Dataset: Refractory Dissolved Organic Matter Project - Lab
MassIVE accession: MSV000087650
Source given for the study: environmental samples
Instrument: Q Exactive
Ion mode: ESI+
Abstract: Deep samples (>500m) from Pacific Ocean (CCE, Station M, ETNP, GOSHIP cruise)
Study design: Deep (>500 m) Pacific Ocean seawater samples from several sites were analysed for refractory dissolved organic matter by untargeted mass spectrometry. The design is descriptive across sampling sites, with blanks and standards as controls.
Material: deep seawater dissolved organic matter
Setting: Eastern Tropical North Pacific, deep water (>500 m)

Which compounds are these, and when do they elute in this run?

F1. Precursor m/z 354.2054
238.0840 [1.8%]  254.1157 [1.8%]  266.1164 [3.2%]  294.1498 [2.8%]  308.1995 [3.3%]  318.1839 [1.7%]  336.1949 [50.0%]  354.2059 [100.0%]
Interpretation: Ion formula C22H28NO3+; adduct and structure open. Estimated probability 1.00. Observed at 9.3 min.
Peak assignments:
354.2059 C22H28NO3+ precursor
336.1949 C22H26NO2+
308.1995 C21H26NO+
266.1164 C17H16NO2+

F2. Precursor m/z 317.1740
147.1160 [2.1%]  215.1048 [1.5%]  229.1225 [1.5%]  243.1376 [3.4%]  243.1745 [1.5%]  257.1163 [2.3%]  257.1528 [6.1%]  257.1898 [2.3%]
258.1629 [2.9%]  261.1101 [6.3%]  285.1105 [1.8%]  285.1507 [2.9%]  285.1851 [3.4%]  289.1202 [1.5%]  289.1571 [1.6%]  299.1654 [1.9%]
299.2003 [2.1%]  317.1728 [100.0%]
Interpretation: Ion formula C19H25O4+; adduct and structure open. Estimated probability 0.99. Observed at 9.6 min.
Peak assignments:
317.1728 C19H25O4+ precursor
261.1101 C15H17O4+
257.1528 C17H21O2+
257.1163 C16H17O3+
243.1376 C16H19O2+
215.1048 C14H15O2+
147.1160 C11H15+

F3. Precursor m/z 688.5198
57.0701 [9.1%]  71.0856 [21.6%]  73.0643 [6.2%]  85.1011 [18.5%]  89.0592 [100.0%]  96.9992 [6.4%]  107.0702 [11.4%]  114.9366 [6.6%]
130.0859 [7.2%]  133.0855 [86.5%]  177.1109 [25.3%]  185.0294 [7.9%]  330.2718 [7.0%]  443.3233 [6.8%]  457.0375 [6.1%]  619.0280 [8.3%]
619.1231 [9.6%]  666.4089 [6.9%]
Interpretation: Likely formula C34H70O12 ([M+NH4]+, ion C34H74NO12+). Class: Organooxygen compounds. Estimated probability 0.91. Observed at 10.1 min.
Candidates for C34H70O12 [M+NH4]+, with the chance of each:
56% CCCCCCCCCCCCOCCOCCOCCOCCOCCOCCOCCOCCOCCOCCOCCO
44% other
Peak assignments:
185.0294 C4H9O8+
177.1109 C8H17O4+
133.0855 C6H13O3+
107.0702 C4H11O3+
89.0592 C4H9O2+
85.1011 C6H13+
73.0643 C4H9O+
71.0856 C5H11+
57.0701 C4H9+

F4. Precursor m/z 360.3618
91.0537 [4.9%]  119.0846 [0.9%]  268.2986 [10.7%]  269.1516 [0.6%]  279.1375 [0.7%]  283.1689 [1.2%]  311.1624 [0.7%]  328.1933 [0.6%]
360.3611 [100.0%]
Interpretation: Cetalkonium, CCCCCCCCCCCCCCCC[N+](C)(C)Cc1ccccc1 or a close isomer (C25H46N, [M]+). Class: Benzene and substituted derivatives. Estimated probability 0.93. Observed at 9.7 min.
Candidates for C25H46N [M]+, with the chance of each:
93% Cetalkonium, CCCCCCCCCCCCCCCC[N+](C)(C)Cc1ccccc1
7% other
Peak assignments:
360.3611 C25H46N+ precursor
268.2986 C18H38N+
119.0846 C9H11+
91.0537 C7H7+

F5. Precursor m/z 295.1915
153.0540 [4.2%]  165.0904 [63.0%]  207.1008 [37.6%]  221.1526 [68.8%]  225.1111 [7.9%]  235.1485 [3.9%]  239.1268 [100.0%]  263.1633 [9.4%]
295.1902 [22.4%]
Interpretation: Likely formula C17H26O4 ([M+H]+, ion C17H27O4+). Estimated probability 0.93. Observed at 9.6 min.
Peak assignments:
295.1902 C17H27O4+ precursor
263.1633 C16H23O3+
239.1268 C13H19O4+
225.1111 C12H17O4+
221.1526 C14H21O2+
207.1008 C12H15O3+
165.0904 C10H13O2+
153.0540 C8H9O3+

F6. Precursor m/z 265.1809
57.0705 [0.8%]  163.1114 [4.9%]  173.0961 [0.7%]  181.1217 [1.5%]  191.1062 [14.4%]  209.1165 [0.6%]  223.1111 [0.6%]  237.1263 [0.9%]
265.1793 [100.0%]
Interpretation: Ion formula C16H25O3+; adduct and structure open. Estimated probability 0.99. Observed at 9.6 min.
Peak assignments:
265.1793 C16H25O3+ precursor
209.1165 C12H17O3+
191.1062 C12H15O2+
181.1217 C11H17O2+
163.1114 C11H15O+
57.0705 C4H9+

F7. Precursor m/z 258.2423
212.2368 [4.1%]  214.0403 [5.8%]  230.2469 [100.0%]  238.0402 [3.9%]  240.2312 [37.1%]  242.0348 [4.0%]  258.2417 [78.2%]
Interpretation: Likely formula C15H31NO2 ([M+H]+, ion C15H32NO2+). Estimated probability 0.93. Observed at 9.6 min.
Peak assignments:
258.2417 C15H32NO2+ precursor
240.2312 C15H30NO+
230.2469 C14H32NO+
212.2368 C14H30N+

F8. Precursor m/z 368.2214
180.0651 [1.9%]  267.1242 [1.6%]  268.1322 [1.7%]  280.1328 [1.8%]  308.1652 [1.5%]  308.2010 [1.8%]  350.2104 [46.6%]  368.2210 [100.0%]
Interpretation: Ion formula C23H30NO3+; adduct and structure open. Estimated probability 0.93. Observed at 10.0 min.
Peak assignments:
368.2210 C23H30NO3+ precursor
350.2104 C23H28NO2+
180.0651 C9H10NO3+

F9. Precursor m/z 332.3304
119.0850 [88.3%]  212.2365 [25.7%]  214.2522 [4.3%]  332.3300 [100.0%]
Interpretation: Ion formula C23H42N+; adduct and structure open. Class: Benzene and substituted derivatives. Estimated probability 1.00. Observed at 9.2 min.
Peak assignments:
332.3300 C23H42N+ precursor
214.2522 C14H32N+
212.2365 C14H30N+
119.0850 C9H11+

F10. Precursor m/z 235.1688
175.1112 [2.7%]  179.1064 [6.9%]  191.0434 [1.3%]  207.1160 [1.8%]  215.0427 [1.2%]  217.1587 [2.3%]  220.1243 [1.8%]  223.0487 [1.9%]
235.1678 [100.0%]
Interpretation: Likely formula C15H22O2 ([M+H]+, ion C15H23O2+). Estimated probability 0.92. Observed at 9.5 min.
Peak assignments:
235.1678 C15H23O2+ precursor
217.1587 C15H21O+
179.1064 C11H15O2+
175.1112 C12H15O+

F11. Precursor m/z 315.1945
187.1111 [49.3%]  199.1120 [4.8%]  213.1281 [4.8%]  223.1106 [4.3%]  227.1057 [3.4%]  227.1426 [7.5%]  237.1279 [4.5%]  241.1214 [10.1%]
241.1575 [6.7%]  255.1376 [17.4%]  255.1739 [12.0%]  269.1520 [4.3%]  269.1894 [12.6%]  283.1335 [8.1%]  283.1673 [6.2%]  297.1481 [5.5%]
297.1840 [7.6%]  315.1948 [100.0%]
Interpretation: Ion formula C20H27O3+; adduct and structure open. Class: Prenol lipids. Estimated probability 1.00. Observed at 9.2 min.
Peak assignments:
315.1948 C20H27O3+ precursor
297.1840 C20H25O2+
283.1673 C19H23O2+
269.1894 C19H25O+
269.1520 C18H21O2+
255.1739 C18H23O+
255.1376 C17H19O2+
241.1575 C17H21O+
241.1214 C16H17O2+
227.1426 C16H19O+
227.1057 C15H15O2+
187.1111 C13H15O+
